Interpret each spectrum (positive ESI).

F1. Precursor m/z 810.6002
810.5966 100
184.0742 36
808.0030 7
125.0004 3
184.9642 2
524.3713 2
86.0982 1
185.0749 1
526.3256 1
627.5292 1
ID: [M+H]+ of PC 38:4, C46H84NO8P (rule-based lipid annotation). Only the total of carbons and double bonds is known. RT 417 s.
Annotated peaks: 810.5966 precursor | 524.3713 C26H55NO7P+ | 184.0742 C5H15NO4P+ | 125.0004 C2H6O4P+

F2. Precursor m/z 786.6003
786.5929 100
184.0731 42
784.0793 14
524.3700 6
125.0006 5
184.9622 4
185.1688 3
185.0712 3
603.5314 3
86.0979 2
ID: PC 36:2, C44H84NO8P, [M+H]+; phosphatidylcholine by its class-specific fragments. RT 414 s.
Annotated peaks: 524.3700 C26H55NO7P+ | 184.0731 C5H15NO4P+ | 125.0006 C2H6O4P+ | 86.0979 C5H12N+

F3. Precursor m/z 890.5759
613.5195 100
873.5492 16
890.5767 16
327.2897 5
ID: Ion C46H85NO13P+, likely [M+NH4]+ of C46H81O13P; structure open. RT 339 s.
Annotated peaks: 890.5767 precursor | 873.5492 C46H82O13P+ (loss of NH3) | 613.5195 C40H69O4+ | 327.2897 C20H39O3+

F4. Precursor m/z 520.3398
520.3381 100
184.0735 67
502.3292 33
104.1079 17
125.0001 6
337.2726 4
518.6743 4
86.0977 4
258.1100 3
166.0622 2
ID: Fragments are those of a lysophosphatidylcholine. Mass fits LPC 18:2, C26H50NO7P, as [M+H]+. RT 82 s.
Annotated peaks: 520.3381 precursor | 502.3292 C26H49NO6P+ (loss of H2O) | 337.2726 C21H37O3+ | 258.1100 C8H21NO6P+ | 184.0735 C5H15NO4P+ | 125.0001 C2H6O4P+ | 104.1079 C5H14NO+ | 86.0977 C5H12N+

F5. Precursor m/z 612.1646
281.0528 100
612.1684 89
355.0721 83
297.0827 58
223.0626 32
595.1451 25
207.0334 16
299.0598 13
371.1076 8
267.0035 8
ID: No annotation. RT 325 s.

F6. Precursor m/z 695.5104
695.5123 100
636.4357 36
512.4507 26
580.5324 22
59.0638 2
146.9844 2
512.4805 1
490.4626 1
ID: [M+Na]+ of SM 32:2;O2, C37H73N2O6P. RT 277 s.
Annotated peaks: 695.5123 precursor | 636.4357 C34H64NNaO6P+ (loss of C3H9N) | 512.4507 C34H58NO2+ | 146.9844 C4H4O4P+

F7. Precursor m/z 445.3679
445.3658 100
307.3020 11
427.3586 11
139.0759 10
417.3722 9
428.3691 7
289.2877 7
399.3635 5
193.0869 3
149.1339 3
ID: Ion formula C29H49O3+; adduct and structure open. RT 337 s.
Annotated peaks: 445.3658 precursor | 427.3586 C29H47O2+ (loss of H2O) | 417.3722 C28H49O2+ (loss of CO) | 399.3635 C28H47O+ (loss of CH2O2) | 307.3020 C21H39O+ | 289.2877 C21H37+ | 193.0869 C11H13O3+ | 149.1339 C11H17+ | 139.0759 C8H11O2+

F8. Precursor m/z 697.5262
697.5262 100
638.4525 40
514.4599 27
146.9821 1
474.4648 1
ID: [M+Na]+ of SM 32:1;O2, C37H75N2O6P. RT 310 s.
Annotated peaks: 697.5262 precursor | 638.4525 C34H66NNaO6P+ (loss of C3H9N)

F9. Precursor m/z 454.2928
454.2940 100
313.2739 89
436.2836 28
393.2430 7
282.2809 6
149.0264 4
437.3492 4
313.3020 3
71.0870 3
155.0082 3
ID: LPE 16:0, C21H44NO7P, [M+H]+; lysophosphatidylethanolamine by its class-specific fragments. RT 109 s.
Annotated peaks: 454.2940 precursor | 436.2836 C21H43NO6P+ (loss of H2O) | 393.2430 C19H38O6P+ (loss of C2H7NO) | 313.2739 C19H37O3+ | 282.2809 C18H36NO+

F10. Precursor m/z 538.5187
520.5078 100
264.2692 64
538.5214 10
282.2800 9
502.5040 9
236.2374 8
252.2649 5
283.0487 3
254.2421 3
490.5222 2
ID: Lipid: Cer 18:1;O2/16:0 (C34H67NO3, [M+H]+). RT 415 s.
Annotated peaks: 538.5214 precursor | 520.5078 C34H66NO2+ (loss of H2O) | 502.5040 C34H64NO+ (loss of 2 H2O) | 282.2800 C18H36NO+ | 264.2692 C18H34N+ | 236.2374 C16H30N+

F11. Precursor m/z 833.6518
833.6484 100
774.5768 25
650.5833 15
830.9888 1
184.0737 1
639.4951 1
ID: [M+Na]+ of SM 42:3;O2, C47H91N2O6P. RT 444 s.
Annotated peaks: 833.6484 precursor | 774.5768 C44H82NNaO6P+ (loss of C3H9N)

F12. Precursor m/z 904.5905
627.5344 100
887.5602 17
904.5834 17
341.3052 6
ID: Ion C47H87NO13P+, likely [M+NH4]+ of C47H83O13P; structure open. RT 359 s.
Annotated peaks: 904.5834 precursor | 887.5602 C47H84O13P+ (loss of NH3) | 627.5344 C41H71O4+ | 341.3052 C21H41O3+

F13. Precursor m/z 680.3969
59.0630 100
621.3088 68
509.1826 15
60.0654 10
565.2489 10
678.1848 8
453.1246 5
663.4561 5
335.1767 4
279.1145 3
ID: Unknown. RT 290 s.

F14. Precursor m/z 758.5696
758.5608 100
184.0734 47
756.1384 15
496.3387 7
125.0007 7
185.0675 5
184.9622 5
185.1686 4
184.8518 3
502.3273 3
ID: Level 3: PC 34:2 | C42H80NO8P | [M+H]+. RT 376 s.
Annotated peaks: 502.3273 C26H49NO6P+ | 496.3387 C24H51NO7P+ | 184.0734 C5H15NO4P+ | 125.0007 C2H6O4P+

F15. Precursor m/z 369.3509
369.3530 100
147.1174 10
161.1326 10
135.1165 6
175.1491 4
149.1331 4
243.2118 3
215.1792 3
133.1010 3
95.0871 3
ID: Ion formula C27H45+; adduct and structure open. Likely class: Steroids and steroid derivatives. RT 365 s.
Annotated peaks: 369.3530 precursor | 243.2118 C18H27+ | 215.1792 C16H23+ | 175.1491 C13H19+ | 161.1326 C12H17+ | 149.1331 C11H17+ | 147.1174 C11H15+ | 135.1165 C10H15+ | 133.1010 C10H13+ | 95.0871 C7H11+

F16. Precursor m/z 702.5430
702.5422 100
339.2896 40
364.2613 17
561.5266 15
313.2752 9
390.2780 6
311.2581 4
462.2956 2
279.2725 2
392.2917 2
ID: Ion C39H77NO7P+, likely [M+H]+ of C39H76NO7P; structure open. Likely class: Glycerophospholipids. RT 434 s.
Annotated peaks: 702.5422 precursor | 561.5266 C37H69O3+ | 392.2917 C20H43NO4P+ | 390.2780 C20H41NO4P+ | 364.2613 C18H39NO4P+ | 339.2896 C21H39O3+ | 313.2752 C19H37O3+ | 311.2581 C19H35O3+

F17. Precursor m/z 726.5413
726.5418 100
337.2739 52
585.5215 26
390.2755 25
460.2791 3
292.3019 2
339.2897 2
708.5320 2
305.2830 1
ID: [M+H]+ of PE O-36:4, C41H76NO7P. RT 413 s.
Annotated peaks: 726.5418 precursor | 390.2755 C20H41NO4P+ | 337.2739 C21H37O3+

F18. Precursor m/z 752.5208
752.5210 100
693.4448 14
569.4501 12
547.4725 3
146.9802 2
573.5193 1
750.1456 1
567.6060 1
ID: Ion C40H76NNaO8P+, likely [M+Na]+ of C40H76NO8P; structure open. RT 342 s.
Annotated peaks: 752.5210 precursor | 693.4448 C37H67NaO8P+ (loss of C3H9N)

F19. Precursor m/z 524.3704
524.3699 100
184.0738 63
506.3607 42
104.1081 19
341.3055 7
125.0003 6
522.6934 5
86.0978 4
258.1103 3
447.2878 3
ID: [M+H]+ of LPC 18:0, C26H54NO7P (rule-based lipid annotation). RT 145 s.
Annotated peaks: 524.3699 precursor | 506.3607 C26H53NO6P+ (loss of H2O) | 447.2878 C23H44O6P+ (loss of C3H11NO) | 341.3055 C21H41O3+ | 258.1103 C8H21NO6P+ | 184.0738 C5H15NO4P+ | 125.0003 C2H6O4P+ | 104.1081 C5H14NO+ | 86.0978 C5H12N+

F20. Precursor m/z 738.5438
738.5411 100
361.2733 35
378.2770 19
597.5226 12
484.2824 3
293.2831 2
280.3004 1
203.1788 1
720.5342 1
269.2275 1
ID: Ion C42H77NO7P+, likely [M+H]+ of C42H76NO7P; structure open. Likely class: Glycerophospholipids. RT 424 s.
Annotated peaks: 738.5411 precursor | 597.5226 C40H69O3+ | 484.2824 C25H43NO6P+ | 378.2770 C19H41NO4P+ | 361.2733 C23H37O3+ | 293.2831 C20H37O+

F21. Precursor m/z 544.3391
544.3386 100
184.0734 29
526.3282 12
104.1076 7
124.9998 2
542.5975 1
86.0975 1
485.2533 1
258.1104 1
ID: LPC 20:4, C28H50NO7P, [M+H]+; lysophosphatidylcholine by its class-specific fragments. The chain is known only by its carbons and double bonds. RT 83 s.
Annotated peaks: 544.3386 precursor | 526.3282 C28H49NO6P+ (loss of H2O) | 184.0734 C5H15NO4P+ | 124.9998 C2H6O4P+ | 104.1076 C5H14NO+ | 86.0975 C5H12N+

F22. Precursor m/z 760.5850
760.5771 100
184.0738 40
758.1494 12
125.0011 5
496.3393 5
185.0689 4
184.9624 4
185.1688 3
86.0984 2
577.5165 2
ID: [M+H]+ of PC 34:1, C42H82NO8P (rule-based lipid annotation). RT 403 s.
Annotated peaks: 496.3393 C24H51NO7P+ | 184.0738 C5H15NO4P+ | 125.0011 C2H6O4P+

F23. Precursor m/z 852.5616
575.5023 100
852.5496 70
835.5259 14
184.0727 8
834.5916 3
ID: Ion C43H83NO13P+, likely [M+NH4]+ of C43H79O13P; structure open. Likely class: Glycerophospholipids. RT 320 s.
Annotated peaks: 575.5023 C37H67O4+ | 184.0727 C5H15NO4P+

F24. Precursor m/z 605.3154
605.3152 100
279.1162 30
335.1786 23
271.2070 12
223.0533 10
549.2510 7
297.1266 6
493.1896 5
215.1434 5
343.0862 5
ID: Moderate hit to Bis (2,4-di-tert-butylphenyl) pentaerythritol diphosphite, P1(Oc2ccc(C(C)(C)C)cc2C(C)(C)C)OCC2(CO1)COP(Oc1ccc(C(C)(C)C)cc1C(C)(C)C)OC2; C33H50O6P2 as [M+H]+. The formula is firmer than the structure. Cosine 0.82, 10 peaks. RT 441 s.
Annotated peaks: 605.3152 precursor | 335.1786 C19H28O3P+ | 271.2070 C19H27O+ | 215.1434 C15H19O+

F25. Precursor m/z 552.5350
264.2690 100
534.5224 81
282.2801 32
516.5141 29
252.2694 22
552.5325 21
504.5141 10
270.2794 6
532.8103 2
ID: Lipid: Cer 18:1;O2/17:0 (C35H69NO3, [M+H]+). RT 431 s.
Annotated peaks: 552.5325 precursor | 534.5224 C35H68NO2+ (loss of H2O) | 516.5141 C35H66NO+ (loss of 2 H2O) | 504.5141 C34H66NO+ (loss of CH4O2) | 282.2801 C18H36NO+ | 270.2794 C17H36NO+ | 264.2690 C18H34N+ | 252.2694 C17H34N+

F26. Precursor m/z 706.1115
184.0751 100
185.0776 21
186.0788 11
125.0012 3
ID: Unassigned. RT 357 s.

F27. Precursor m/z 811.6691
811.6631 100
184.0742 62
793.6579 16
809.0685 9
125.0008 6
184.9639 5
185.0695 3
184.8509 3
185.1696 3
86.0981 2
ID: [M+H]+ of SM 42:3;O2, C47H91N2O6P (rule-based lipid annotation). RT 442 s.
Annotated peaks: 811.6631 precursor | 793.6579 C47H90N2O5P+ (loss of H2O) | 185.0695 C4H14N2O4P+ | 184.0742 C5H15NO4P+ | 125.0008 C2H6O4P+

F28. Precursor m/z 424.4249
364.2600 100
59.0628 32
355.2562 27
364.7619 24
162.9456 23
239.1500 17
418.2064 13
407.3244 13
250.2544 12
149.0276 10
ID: No annotation. RT 332 s.

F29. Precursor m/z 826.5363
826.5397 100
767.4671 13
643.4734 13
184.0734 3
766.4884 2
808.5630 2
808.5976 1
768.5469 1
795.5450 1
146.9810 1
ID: Ion C46H78NNaO8P+, likely [M+Na]+ of C46H78NO8P; structure open. RT 333 s.
Annotated peaks: 826.5397 precursor | 767.4671 C43H69NaO8P+ (loss of C3H9N) | 146.9810 C2H5NaO4P+

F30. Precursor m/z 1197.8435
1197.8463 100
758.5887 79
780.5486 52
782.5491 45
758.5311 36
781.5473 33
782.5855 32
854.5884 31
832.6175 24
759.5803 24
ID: No confident match or formula. RT 377 s.

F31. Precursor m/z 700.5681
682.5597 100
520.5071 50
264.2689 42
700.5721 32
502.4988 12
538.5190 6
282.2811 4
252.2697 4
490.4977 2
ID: [M+H]+ of HexCer 18:1;O2/16:0, C40H77NO8 (rule-based lipid annotation). RT 375 s.
Annotated peaks: 700.5721 precursor | 682.5597 C40H76NO7+ (loss of H2O) | 538.5190 C34H68NO3+ | 520.5071 C34H66NO2+ | 502.4988 C34H64NO+ | 282.2811 C18H36NO+ | 264.2689 C18H34N+

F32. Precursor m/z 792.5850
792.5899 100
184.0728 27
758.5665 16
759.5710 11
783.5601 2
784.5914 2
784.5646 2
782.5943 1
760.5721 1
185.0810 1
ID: Level 3: PC O-38:6 | C46H82NO7P | [M+H]+. RT 378 s.
Annotated peaks: 792.5899 precursor | 184.0728 C5H15NO4P+

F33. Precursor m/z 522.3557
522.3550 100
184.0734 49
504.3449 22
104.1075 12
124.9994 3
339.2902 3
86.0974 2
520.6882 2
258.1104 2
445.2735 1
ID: LPC 18:1, C26H52NO7P, [M+H]+; lysophosphatidylcholine by its class-specific fragments. The chain is known only by its carbons and double bonds. RT 112 s.
Annotated peaks: 522.3550 precursor | 504.3449 C26H51NO6P+ (loss of H2O) | 339.2902 C21H39O3+ | 184.0734 C5H15NO4P+ | 124.9994 C2H6O4P+ | 104.1075 C5H14NO+ | 86.0974 C5H12N+

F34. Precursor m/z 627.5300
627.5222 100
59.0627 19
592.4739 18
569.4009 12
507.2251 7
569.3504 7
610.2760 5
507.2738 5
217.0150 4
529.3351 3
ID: No annotation. RT 139 s.

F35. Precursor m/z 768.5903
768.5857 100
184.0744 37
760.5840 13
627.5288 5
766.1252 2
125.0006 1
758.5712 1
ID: [M+H]+ of PC O-36:4, C44H82NO7P (rule-based lipid annotation). RT 404 s.
Annotated peaks: 768.5857 precursor | 184.0744 C5H15NO4P+

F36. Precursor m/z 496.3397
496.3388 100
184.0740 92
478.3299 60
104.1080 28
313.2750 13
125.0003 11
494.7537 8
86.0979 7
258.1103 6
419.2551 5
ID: Lipid: LPC 16:0 (C24H50NO7P, [M+H]+). The spectrum gives chain length, not branching or attachment site. RT 97 s.
Annotated peaks: 496.3388 precursor | 478.3299 C24H49NO6P+ (loss of H2O) | 419.2551 C21H40O6P+ (loss of C3H11NO) | 313.2750 C19H37O3+ | 258.1103 C8H21NO6P+ | 184.0740 C5H15NO4P+ | 125.0003 C2H6O4P+ | 104.1080 C5H14NO+ | 86.0979 C5H12N+

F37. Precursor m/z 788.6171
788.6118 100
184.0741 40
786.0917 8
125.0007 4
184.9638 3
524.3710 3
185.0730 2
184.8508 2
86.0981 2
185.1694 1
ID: [M+H]+ of PC 36:1, C44H86NO8P (rule-based lipid annotation). RT 442 s.
Annotated peaks: 788.6118 precursor | 524.3710 C26H55NO7P+ | 184.0741 C5H15NO4P+ | 125.0007 C2H6O4P+

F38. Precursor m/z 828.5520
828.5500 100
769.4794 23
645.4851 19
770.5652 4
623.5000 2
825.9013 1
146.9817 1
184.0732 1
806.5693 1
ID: Ion C46H80NNaO8P+, likely [M+Na]+ of C46H80NO8P; structure open. Likely class: Glycerophospholipids. RT 371 s.
Annotated peaks: 828.5500 precursor | 769.4794 C43H71NaO8P+ (loss of C3H9N)

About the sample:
Source: Homo sapiens
Clinical group: treatment-resistant depression
Material: blood plasma
Method: QTOF positive mode
Treatment: electroconvulsive therapy
Time: about 3 weeks, before tenth ECT
Dataset: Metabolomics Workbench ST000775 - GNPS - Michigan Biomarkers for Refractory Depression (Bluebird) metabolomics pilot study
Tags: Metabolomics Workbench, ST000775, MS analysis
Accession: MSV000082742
